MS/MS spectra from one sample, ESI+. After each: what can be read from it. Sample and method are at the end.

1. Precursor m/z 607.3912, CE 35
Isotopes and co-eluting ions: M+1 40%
251.046:5.91% [C12H12O4P+]
327.078:100.00% [C18H16O4P+]
383.140:82.03% [C22H24O4P+]
439.203:80.32% [C26H32O4P+]
495.265:90.23% [C30H40O4P+]
551.328:40.87% [C34H48O4P+]
607.390:23.33% [precursor]
Assignment: Ion C38H56O4P+, likely [M+H]+ of C38H55O4P; structure open. Likely class: Organic phosphoric acids and derivatives. Observed at 12.2 min.
Ranked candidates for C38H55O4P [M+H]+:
- CC(C)(C)c1ccc(OP(=O)(Oc2ccc(C(C)(C)C)cc2C(C)(C)C)Oc2ccc(C(C)(C)C)cc2C(C)(C)C)cc1 (in silico): 0.15
- (2-tert-butylphenyl) bis(2,4-ditert-butylphenyl) phosphate, CC(C)(C)c1ccc(OP(=O)(Oc2ccccc2C(C)(C)C)Oc2ccc(C(C)(C)C)cc2C(C)(C)C)c(C(C)(C)C)c1: 0.14
- not listed: 0.71

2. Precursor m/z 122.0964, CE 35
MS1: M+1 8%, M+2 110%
41.038:2.47% [C3H5+]
42.034:2.10% [C2H4N+]
53.038:4.58% [C4H5+]
65.038:1.29% [C5H5+]
66.046:1.02%
79.054:14.86% [C6H7+]
80.049:0.58%
80.880:0.51%
81.070:4.15% [C6H9+]
94.065:1.18% [C6H8N+]
95.049:2.52%
106.065:4.07% [C7H8N+]
107.073:5.96% [C7H9N+•]
122.096:100.00% [precursor]
Assignment: Ion C8H12N+, likely [M+H]+ of C8H11N; structure open. Likely class: Pyridines and derivatives. Observed at 12.2 min.
Ranked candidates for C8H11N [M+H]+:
- 2,4,6-Trimethylpyridine, Cc1cc(C)nc(C)c1: 0.28
- 2,3,6-trimethylpyridine, Cc1ccc(C)c(C)n1: 0.15
- not listed: 0.57

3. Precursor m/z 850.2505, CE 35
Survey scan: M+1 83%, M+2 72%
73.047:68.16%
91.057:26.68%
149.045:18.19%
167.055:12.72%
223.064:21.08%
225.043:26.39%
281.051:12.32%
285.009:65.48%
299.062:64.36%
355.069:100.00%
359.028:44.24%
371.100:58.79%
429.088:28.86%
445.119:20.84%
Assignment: No confident match or formula. Observed at 12.2 min.

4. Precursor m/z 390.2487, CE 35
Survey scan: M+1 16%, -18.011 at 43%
95.085:44.90% [C7H11+]
97.064:100.00% [C6H9O+]
99.044:61.38% [C5H7O2+]
101.059:42.58% [C5H9O2+]
107.085:27.64% [C8H11+]
109.064:67.63% [C7H9O+]
109.101:33.20% [C8H13+]
111.044:29.59% [C6H7O2+]
111.080:34.28% [C7H11O+]
113.059:61.47% [C6H9O2+]
115.075:36.23% [C6H11O2+]
121.101:32.84% [C9H13+]
123.080:81.25% [C8H11O+]
169.086:96.83% [C9H13O3+]
Assignment: Best ion formula, uncertain: C19H36NO7+. Observed at 12.2 min.

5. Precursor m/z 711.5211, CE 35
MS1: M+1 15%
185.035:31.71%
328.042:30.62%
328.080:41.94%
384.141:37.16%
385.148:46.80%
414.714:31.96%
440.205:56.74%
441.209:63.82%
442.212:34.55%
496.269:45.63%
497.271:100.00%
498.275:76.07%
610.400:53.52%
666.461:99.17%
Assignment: Unassigned. Observed at 12.3 min.

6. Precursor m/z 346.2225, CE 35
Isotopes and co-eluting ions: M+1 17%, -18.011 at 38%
83.085:32.71% [C6H11+]
95.085:36.33% [C7H11+]
97.065:100.00% [C6H9O+]
99.044:53.22% [C5H7O2+]
101.060:54.83% [C5H9O2+]
109.064:40.82% [C7H9O+]
109.101:38.53% [C8H13+]
111.080:54.39% [C7H11O+]
113.059:80.42% [C6H9O2+]
115.075:34.25% [C6H11O2+]
121.101:46.17% [C9H13+]
123.080:66.80% [C8H11O+]
125.060:33.81% [C7H9O2+]
137.096:38.16% [C9H13O+]
Assignment: Composition C17H32NO6+; not identified further. Observed at 12.3 min.

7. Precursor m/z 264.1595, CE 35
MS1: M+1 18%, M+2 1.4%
70.065:5.40% [C4H8N+]
88.075:38.96% [C4H10NO+]
109.064:6.20% [C7H9O+]
121.064:23.68% [C8H9O+]
128.107:24.34% [C7H14NO+]
149.096:100.00% [C10H13O+]
177.091:3.68%
264.159:14.58% [precursor]
Assignment: Ion C15H22NO3+, likely [M+H]+ of C15H21NO3; structure open. Likely class: Organooxygen compounds. Observed at 12.3 min.
Ranked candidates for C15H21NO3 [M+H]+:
- 1-(4-methoxyphenyl)-2-methyl-2-morpholin-4-ylpropan-1-one, COc1ccc(C(=O)C(C)(C)N2CCOCC2)cc1: 0.49
- 1-(3-methoxyphenyl)-2-methyl-2-morpholin-4-ylpropan-1-one, COc1cccc(C(=O)C(C)(C)N2CCOCC2)c1: 0.26
- not listed: 0.25

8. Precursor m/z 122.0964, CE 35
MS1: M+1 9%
41.038:3.52% [C3H5+]
42.034:2.40% [C2H4N+]
53.038:6.31% [C4H5+]
54.034:1.58% [C3H4N+]
65.038:1.10% [C5H5+]
66.046:0.97%
77.038:1.50% [C6H5+]
79.054:19.78% [C6H7+]
81.044:1.73%
81.070:5.13% [C6H9+]
95.049:2.90%
106.065:3.91% [C7H8N+]
107.072:5.40% [C7H9N+•]
122.096:100.00% [precursor]
Assignment: Ion C8H12N+, likely [M+H]+ of C8H11N; structure open. Likely class: Pyridines and derivatives. Observed at 12.3 min.
Ranked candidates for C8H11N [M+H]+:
- 2,4,6-Trimethylpyridine, Cc1cc(C)nc(C)c1: 0.29
- 2,3,6-trimethylpyridine, Cc1ccc(C)c(C)n1: 0.15
- not listed: 0.56

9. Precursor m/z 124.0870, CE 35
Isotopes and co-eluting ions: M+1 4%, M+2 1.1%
42.034:100.00% [C2H4N+]
83.060:7.51% [C4H7N2+]
124.087:28.30% [precursor]
Assignment: Composition C6H10N3+; not identified further. Observed at 12.3 min.

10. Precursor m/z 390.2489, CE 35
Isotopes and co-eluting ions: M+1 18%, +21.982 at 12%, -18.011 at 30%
55.054:30.49% [C4H7+]
95.085:45.63% [C7H11+]
97.064:100.00% [C6H9O+]
99.044:57.23% [C5H7O2+]
101.059:45.26% [C5H9O2+]
107.085:35.13% [C8H11+]
109.064:64.21% [C7H9O+]
109.101:39.33% [C8H13+]
111.080:51.71% [C7H11O+]
113.059:63.96% [C6H9O2+]
115.075:37.70% [C6H11O2+]
121.101:43.97% [C9H13+]
123.080:93.99% [C8H11O+]
169.086:91.16% [C9H13O3+]
Assignment: Best ion formula, uncertain: C19H36NO7+. Observed at 12.3 min.

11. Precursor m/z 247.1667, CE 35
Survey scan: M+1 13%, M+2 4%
124.087:100.00% [C6H10N3+]
148.087:3.31%
Assignment: Composition C12H19N6+; not identified further. Observed at 12.3 min.

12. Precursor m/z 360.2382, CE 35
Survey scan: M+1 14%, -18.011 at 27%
74.096:24.18%
81.070:27.17% [C6H9+]
95.085:39.31% [C7H11+]
97.064:100.00% [C6H9O+]
99.044:66.75% [C5H7O2+]
101.059:38.11% [C5H9O2+]
109.064:45.78% [C7H9O+]
109.101:33.15% [C8H13+]
113.059:35.21% [C6H9O2+]
115.075:30.93% [C6H11O2+]
121.101:42.55% [C9H13+]
123.080:69.14% [C8H11O+]
137.096:30.40% [C9H13O+]
169.085:30.69% [C9H13O3+]
Assignment: Composition C18H34NO6+; not identified further. Observed at 12.3 min.

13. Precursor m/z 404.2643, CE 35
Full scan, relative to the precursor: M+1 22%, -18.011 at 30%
74.096:20.87%
95.085:36.50% [C7H11+]
97.064:100.00% [C6H9O+]
99.044:58.79% [C5H7O2+]
101.059:39.01% [C5H9O2+]
109.064:30.93% [C7H9O+]
109.101:27.39% [C8H13+]
111.080:31.13% [C7H11O+]
113.059:40.48% [C6H9O2+]
115.075:53.27% [C6H11O2+]
121.101:28.34% [C9H13+]
123.080:65.38% [C8H11O+]
137.096:25.02% [C9H13O+]
169.085:34.16% [C9H13O3+]
Assignment: Composition C20H38NO7+; not identified further. Observed at 12.3 min.

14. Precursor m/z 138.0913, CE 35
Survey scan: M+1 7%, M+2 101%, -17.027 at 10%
41.038:3.75% [C3H5+]
42.034:11.78% [C2H4N+]
43.018:10.71% [C2H3O+]
56.049:7.34% [C3H6N+]
67.054:4.37% [C5H7+]
79.054:11.34% [C6H7+]
91.054:3.89% [C7H7+]
93.070:6.51% [C7H9+]
94.065:6.90% [C6H8N+]
95.049:5.39% [C6H7O+]
95.073:6.57%
120.080:5.98% [C8H10N+]
121.088:34.25% [C8H11N+•]
138.091:100.00% [precursor]
Assignment: Composition C8H12NO+; not identified further. Observed at 12.3 min.
Ranked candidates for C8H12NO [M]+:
- 1-hydroxy-2,4,6-trimethylpyridin-1-ium, Cc1cc(C)[n+](O)c(C)c1: 0.12
- 1-hydroxy-2,3,6-trimethylpyridin-1-ium, Cc1ccc(C)[n+](O)c1C: 0.08
- 1-hydroxy-3,4,5-trimethylpyridin-1-ium, Cc1c[n+](O)cc(C)c1C: 0.07
- 1-hydroxy-2,4,5-trimethylpyridin-1-ium, Cc1cc(C)[n+](O)cc1C: 0.03
- 1-hydroxy-2,3,5-trimethylpyridin-1-ium, Cc1cc(C)c(C)[n+](O)c1: 0.03
- not listed: 0.67

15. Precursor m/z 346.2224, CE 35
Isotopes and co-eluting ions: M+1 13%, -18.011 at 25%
74.096:30.22%
95.085:48.29% [C7H11+]
97.064:100.00% [C6H9O+]
99.044:64.31% [C5H7O2+]
101.059:65.38% [C5H9O2+]
109.064:46.68% [C7H9O+]
111.044:42.11% [C6H7O2+]
111.080:63.48% [C7H11O+]
113.059:59.08% [C6H9O2+]
115.075:32.50% [C6H11O2+]
121.101:30.79% [C9H13+]
123.080:48.56% [C8H11O+]
125.060:28.27% [C7H9O2+]
137.096:36.89% [C9H13O+]
Assignment: Composition C17H32NO6+; not identified further. Observed at 12.3 min.

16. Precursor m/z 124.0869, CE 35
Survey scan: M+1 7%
41.038:7.79% [C3H5+]
42.034:100.00% [C2H4N+]
43.018:36.77%
43.037:30.69%
55.054:6.11% [C4H7+]
56.049:3.91%
66.034:3.74%
79.054:7.63%
82.065:4.62% [C5H8N+]
83.060:11.45% [C4H7N2+]
84.044:19.87%
84.064:4.62%
97.064:6.56%
107.060:8.47% [C6H7N2+]
Assignment: Composition C6H10N3+; not identified further. Observed at 12.3 min.
Ranked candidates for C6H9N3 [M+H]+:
- 2,4,6-trimethyl-1,3,5-triazine, Cc1nc(C)nc(C)n1: 0.10
- 2-amino-4,6-dimethylpyrimidine, Cc1cc(C)nc(N)n1: 0.03
- not listed: 0.87

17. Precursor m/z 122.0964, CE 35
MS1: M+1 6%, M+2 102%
41.038:3.63% [C3H5+]
42.034:2.05% [C2H4N+]
53.038:6.73% [C4H5+]
54.034:1.22% [C3H4N+]
65.038:1.17% [C5H5+]
66.046:1.03%
77.038:1.36% [C6H5+]
79.054:20.09% [C6H7+]
80.049:0.82% [C5H6N+]
81.070:5.73% [C6H9+]
95.049:2.85%
106.065:3.54% [C7H8N+]
107.073:5.34% [C7H9N+•]
122.096:100.00% [precursor]
Assignment: Ion C8H12N+, likely [M+H]+ of C8H11N; structure open. Likely class: Pyridines and derivatives. Observed at 12.3 min.
Ranked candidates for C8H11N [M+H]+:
- 2,4,6-Trimethylpyridine, Cc1cc(C)nc(C)c1: 0.28
- 2,3,6-trimethylpyridine, Cc1ccc(C)c(C)n1: 0.15
- not listed: 0.57

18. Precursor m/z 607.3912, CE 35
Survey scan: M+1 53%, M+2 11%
83.085:3.38%
89.059:3.40%
99.044:3.43%
109.101:4.18% [C8H13+]
113.060:3.50%
123.080:3.63%
251.046:5.05% [C12H12O4P+]
327.078:100.00% [C18H16O4P+]
379.928:3.21%
383.140:79.00% [C22H24O4P+]
439.203:61.72% [C26H32O4P+]
495.266:84.52% [C30H40O4P+]
551.328:41.80% [C34H48O4P+]
607.391:25.88% [precursor]
Assignment: Ion C38H56O4P+, likely [M+H]+ of C38H55O4P; structure open. Likely class: Organic phosphoric acids and derivatives. Observed at 12.3 min.
Ranked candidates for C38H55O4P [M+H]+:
- CC(C)(C)c1ccc(OP(=O)(Oc2ccc(C(C)(C)C)cc2C(C)(C)C)Oc2ccc(C(C)(C)C)cc2C(C)(C)C)cc1 (in silico): 0.15
- (2-tert-butylphenyl) bis(2,4-ditert-butylphenyl) phosphate, CC(C)(C)c1ccc(OP(=O)(Oc2ccccc2C(C)(C)C)Oc2ccc(C(C)(C)C)cc2C(C)(C)C)c(C(C)(C)C)c1: 0.14
- not listed: 0.71

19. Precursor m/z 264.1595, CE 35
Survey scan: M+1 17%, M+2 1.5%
70.065:5.79% [C4H8N+]
88.075:43.09% [C4H10NO+]
109.064:6.22% [C7H9O+]
121.064:24.57% [C8H9O+]
128.107:26.64% [C7H14NO+]
149.096:100.00% [C10H13O+]
177.091:3.51%
264.159:16.86% [precursor]
Assignment: Composition C15H22NO3+; not identified further. Likely class: Organooxygen compounds. Observed at 12.3 min.

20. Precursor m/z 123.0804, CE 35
41.038:4.51% [C3H5+]
42.034:15.22%
43.018:51.03% [C2H3O+]
53.039:4.03% [C4H5+]
55.054:10.03% [C4H7+]
67.054:19.15% [C5H7+]
69.034:2.58% [C4H5O+]
79.054:11.85% [C6H7+]
80.057:5.28%
81.070:12.27% [C6H9+]
93.070:2.84% [C7H9+]
95.049:5.66% [C6H7O+]
95.085:7.09% [C7H11+]
123.080:100.00% [precursor]
Assignment: Composition C8H11O+; not identified further. Possibly formed in the source. Observed at 12.4 min.

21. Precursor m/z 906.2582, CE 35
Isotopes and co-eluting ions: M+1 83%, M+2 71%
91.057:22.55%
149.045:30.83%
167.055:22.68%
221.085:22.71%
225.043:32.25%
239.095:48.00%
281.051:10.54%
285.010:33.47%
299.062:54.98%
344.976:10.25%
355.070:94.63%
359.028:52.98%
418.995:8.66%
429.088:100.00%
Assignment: No annotation. Observed at 12.4 min.

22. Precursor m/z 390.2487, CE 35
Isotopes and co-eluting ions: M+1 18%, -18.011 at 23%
95.085:46.19% [C7H11+]
97.065:85.16% [C6H9O+]
99.044:59.38% [C5H7O2+]
101.059:46.78% [C5H9O2+]
107.085:30.37% [C8H11+]
109.064:67.43% [C7H9O+]
109.101:31.86% [C8H13+]
111.044:29.88% [C6H7O2+]
111.080:51.27% [C7H11O+]
113.059:40.94% [C6H9O2+]
115.075:43.02% [C6H11O2+]
123.080:76.61% [C8H11O+]
127.075:28.15% [C7H11O2+]
169.085:100.00% [C9H13O3+]
Assignment: Best ion formula, uncertain: C19H36NO7+. Observed at 12.4 min.

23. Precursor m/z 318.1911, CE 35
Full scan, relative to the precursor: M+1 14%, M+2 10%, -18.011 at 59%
59.049:12.84% [C3H7O+]
95.085:30.44% [C7H11+]
97.064:100.00% [C6H9O+]
99.044:66.85% [C5H7O2+]
101.059:47.12% [C5H9O2+]
109.064:29.71% [C7H9O+]
109.101:24.44% [C8H13+]
111.080:15.80% [C7H11O+]
113.059:30.81% [C6H9O2+]
115.075:36.55% [C6H11O2+]
123.080:36.30% [C8H11O+]
137.096:28.76% [C9H13O+]
164.107:13.76% [C10H14NO+]
169.085:27.88% [C9H13O3+]
Assignment: Composition C15H28NO6+; not identified further. Observed at 12.4 min.

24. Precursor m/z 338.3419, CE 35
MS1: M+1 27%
55.054:78.76% [C4H7+]
57.070:69.97% [C4H9+]
69.070:100.00% [C5H9+]
70.073:29.17%
71.085:32.20% [C5H11+]
81.070:50.98% [C6H9+]
83.085:79.93% [C6H11+]
95.085:54.98% [C7H11+]
97.065:38.28% [C6H9O+]
97.101:54.98% [C7H13+]
109.101:39.18% [C8H13+]
114.091:29.37% [C6H12NO+]
121.101:39.99% [C9H13+]
123.080:37.35% [C8H11O+]
Assignment: Lipid FA 22:1 amide (C22H43NO, [M+H]+); chains and positions are not fixed. Observed at 12.4 min.

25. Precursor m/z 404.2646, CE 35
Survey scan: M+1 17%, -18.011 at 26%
74.096:19.10%
95.085:34.40% [C7H11+]
97.064:100.00% [C6H9O+]
99.044:53.47% [C5H7O2+]
101.059:31.13% [C5H9O2+]
109.065:33.89% [C7H9O+]
109.101:17.30% [C8H13+]
111.080:32.28% [C7H11O+]
113.059:30.79% [C6H9O2+]
115.075:39.14% [C6H11O2+]
121.101:22.09% [C9H13+]
123.080:58.84% [C8H11O+]
137.096:26.17% [C9H13O+]
169.086:30.37% [C9H13O3+]
Assignment: Ion C20H38NO7+, likely [M+NH4]+ of C20H34O7; structure open. Observed at 12.4 min.

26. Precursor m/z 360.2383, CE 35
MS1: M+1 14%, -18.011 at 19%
74.096:29.32%
95.085:29.44% [C7H11+]
97.064:100.00% [C6H9O+]
99.044:71.68% [C5H7O2+]
101.059:35.79% [C5H9O2+]
109.065:46.48% [C7H9O+]
109.101:25.73% [C8H13+]
111.080:33.06% [C7H11O+]
113.059:43.90% [C6H9O2+]
115.075:55.66% [C6H11O2+]
121.101:33.57% [C9H13+]
123.080:71.00% [C8H11O+]
137.096:43.24% [C9H13O+]
169.086:25.61% [C9H13O3+]
Assignment: Composition C18H34NO6+; not identified further. Observed at 12.4 min.

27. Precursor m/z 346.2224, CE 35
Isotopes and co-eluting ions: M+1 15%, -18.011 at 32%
55.054:38.04% [C4H7+]
95.085:45.00% [C7H11+]
97.064:100.00% [C6H9O+]
99.044:69.78% [C5H7O2+]
101.059:61.33% [C5H9O2+]
107.085:35.96% [C8H11+]
109.064:39.36% [C7H9O+]
109.101:32.37% [C8H13+]
111.044:34.99% [C6H7O2+]
111.080:68.51% [C7H11O+]
113.059:71.44% [C6H9O2+]
121.101:50.44% [C9H13+]
123.080:68.85% [C8H11O+]
169.086:30.30% [C9H13O3+]
Assignment: Composition C17H32NO6+; not identified further. Observed at 12.4 min.

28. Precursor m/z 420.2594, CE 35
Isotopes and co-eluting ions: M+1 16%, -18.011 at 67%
69.070:19.90% [C5H9+]
74.096:25.46%
95.085:42.21% [C7H11+]
97.064:100.00% [C6H9O+]
99.044:44.80% [C5H7O2+]
101.060:22.35% [C5H9O2+]
109.064:28.71% [C7H9O+]
111.080:30.27% [C7H11O+]
113.059:38.50% [C6H9O2+]
115.075:70.56% [C6H11O2+]
121.101:22.28% [C9H13+]
123.080:67.53% [C8H11O+]
155.106:28.05% [C9H15O2+]
169.085:43.41% [C9H13O3+]
Assignment: Composition C20H38NO8+; not identified further. Observed at 12.4 min.

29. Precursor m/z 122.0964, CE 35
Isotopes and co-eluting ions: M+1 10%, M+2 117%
41.038:2.47% [C3H5+]
42.034:2.79% [C2H4N+]
53.038:5.02% [C4H5+]
55.054:0.70% [C4H7+]
65.038:1.19% [C5H5+]
66.046:1.32%
79.054:15.76% [C6H7+]
81.070:5.33% [C6H9+]
94.065:0.66% [C6H8N+]
95.049:3.16%
106.065:3.40% [C7H8N+]
106.073:0.66%
107.073:5.11% [C7H9N+•]
122.096:100.00% [precursor]
Assignment: Composition C8H12N+; not identified further. Likely class: Pyridines and derivatives. Observed at 12.4 min.

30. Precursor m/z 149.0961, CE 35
41.038:16.63% [C3H5+]
42.034:11.39%
67.029:46.17%
77.038:11.36% [C6H5+]
79.054:13.44% [C6H7+]
91.054:68.70% [C7H7+]
93.070:21.18% [C7H9+]
94.041:15.43% [C6H6O+•]
95.049:19.85% [C6H7O+]
105.070:11.48% [C8H9+]
107.085:11.16% [C8H11+]
109.064:27.88% [C7H9O+]
121.064:100.00% [C8H9O+]
149.096:50.44% [precursor]
Assignment: Composition C10H13O+; not identified further. Possibly formed in the source. Observed at 12.4 min.

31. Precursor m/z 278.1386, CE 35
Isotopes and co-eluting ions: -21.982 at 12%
56.049:5.16% [C3H6N+]
84.081:24.99% [C5H10N+]
97.065:8.48% [C6H9O+]
102.055:12.20% [C4H8NO2+]
109.064:7.79% [C7H9O+]
114.091:96.83% [C6H12NO+]
121.064:36.23% [C8H9O+]
121.088:5.16%
123.080:6.10% [C8H11O+]
142.086:100.00% [C7H12NO2+]
149.096:74.27% [C10H13O+]
170.081:27.42% [C8H12NO3+]
177.091:6.26% [C11H13O2+]
278.138:10.86% [precursor]
Assignment: Composition C15H20NO4+; not identified further. Likely class: Carboxylic acids and derivatives. Observed at 12.4 min.

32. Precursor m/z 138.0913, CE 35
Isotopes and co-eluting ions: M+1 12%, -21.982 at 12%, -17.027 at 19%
42.034:9.86% [C2H4N+]
43.018:13.73% [C2H3O+]
56.049:5.33% [C3H6N+]
67.054:5.72% [C5H7+]
79.054:12.17% [C6H7+]
93.070:7.55% [C7H9+]
94.065:6.08% [C6H8N+]
95.049:7.23% [C6H7O+]
95.073:6.31%
108.080:5.97% [C7H10N+]
110.096:5.42% [C7H12N+]
120.080:9.75% [C8H10N+]
121.088:43.68% [C8H11N+•]
138.091:100.00% [precursor]
Assignment: Composition C8H12NO+; not identified further. Observed at 12.4 min.
Ranked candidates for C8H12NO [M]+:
- 1-hydroxy-2,4,6-trimethylpyridin-1-ium, Cc1cc(C)[n+](O)c(C)c1: 0.12
- 1-hydroxy-2,3,6-trimethylpyridin-1-ium, Cc1ccc(C)[n+](O)c1C: 0.08
- 1-hydroxy-3,4,5-trimethylpyridin-1-ium, Cc1c[n+](O)cc(C)c1C: 0.07
- 1-hydroxy-2,4,5-trimethylpyridin-1-ium, Cc1cc(C)[n+](O)cc1C: 0.03
- 1-hydroxy-2,3,5-trimethylpyridin-1-ium, Cc1cc(C)c(C)[n+](O)c1: 0.03
- not listed: 0.67

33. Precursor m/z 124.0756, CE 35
42.034:100.00% [C2H4N+]
79.054:3.45%
83.060:13.29%
124.075:15.17% [precursor]
Assignment: Ion C7H10NO+, likely [M+H]+ of C7H9NO; structure open. Observed at 12.4 min.
Ranked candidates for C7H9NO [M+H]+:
- 4,6-dimethyl-1H-pyridin-2-one, Cc1cc(C)[nH]c(=O)c1: 0.18
- 2-Amino-4-methylphenol, Cc1ccc(O)c(N)c1: 0.08
- 2,6-dimethyl-1H-pyridin-4-one, Cc1cc(=O)cc(C)[nH]1: 0.07
- not listed: 0.67

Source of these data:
Sample origin: Homo sapiens
MS platform: Thermo Orbitrap Fusion Lumos Tribrid
Time: day 28 after CAR T infusion
Treatment: CD19 CAR T cell therapy
Material: bone marrow serum
Clinical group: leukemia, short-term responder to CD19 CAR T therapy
Method: reversed-phase positive
This injection: outcome: Short term responders
Data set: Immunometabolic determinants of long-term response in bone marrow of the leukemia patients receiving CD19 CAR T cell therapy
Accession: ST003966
